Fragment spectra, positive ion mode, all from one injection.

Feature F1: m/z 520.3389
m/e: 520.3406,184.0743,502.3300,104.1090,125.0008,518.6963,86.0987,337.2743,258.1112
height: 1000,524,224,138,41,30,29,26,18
annotation: C26H51NO7P+ precursor,C5H15NO4P+,C26H49NO6P+ loss of H2O,-,C2H6O4P+,-,-,C21H37O3+ loss of C5H14NO4P,C8H21NO6P+
Annotation?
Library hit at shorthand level: LPC 18:2 | C26H50NO7P | [M+H]+. Double-bond position and branching are not determined. Belongs to lysophosphatidylcholine. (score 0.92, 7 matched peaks). Eluted at 84 s.

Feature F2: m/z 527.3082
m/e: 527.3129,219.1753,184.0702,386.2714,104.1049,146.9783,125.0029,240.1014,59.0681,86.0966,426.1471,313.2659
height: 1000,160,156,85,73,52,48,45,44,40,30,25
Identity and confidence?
Unassigned. Eluted at 90 s.

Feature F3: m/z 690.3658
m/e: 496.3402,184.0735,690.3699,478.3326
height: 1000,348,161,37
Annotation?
Unknown. Eluted at 91 s.

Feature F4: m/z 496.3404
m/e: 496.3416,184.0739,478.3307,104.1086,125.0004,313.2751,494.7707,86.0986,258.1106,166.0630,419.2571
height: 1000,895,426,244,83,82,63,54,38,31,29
annotation: C24H51NO7P+ precursor,C5H15NO4P+,C24H49NO6P+ loss of H2O,-,C2H6O4P+,C19H37O3+ loss of C5H14NO4P,-,-,C8H21NO6P+,-,-
Which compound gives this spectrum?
Level 3: LPC 16:0 | C24H50NO7P | [M+H]+. Branching and the place of the chain on the backbone are not determined. May be an in-source fragment of F3. Eluted at 94 s.

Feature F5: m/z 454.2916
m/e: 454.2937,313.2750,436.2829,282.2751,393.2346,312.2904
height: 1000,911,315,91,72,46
annotation: C21H45NO7P+ precursor,C19H37O3+ loss of C2H8NO4P,C21H43NO6P+ loss of H2O,-,-,C19H38NO2+ loss of C2H7O5P
What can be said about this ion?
[M+H]+ of LPE 16:0, C21H44NO7P (rule-based lipid annotation). Eluted at 104 s.

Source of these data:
Organism or sample type: Homo sapiens
Method: QTOF positive mode
Material: plasma
Title: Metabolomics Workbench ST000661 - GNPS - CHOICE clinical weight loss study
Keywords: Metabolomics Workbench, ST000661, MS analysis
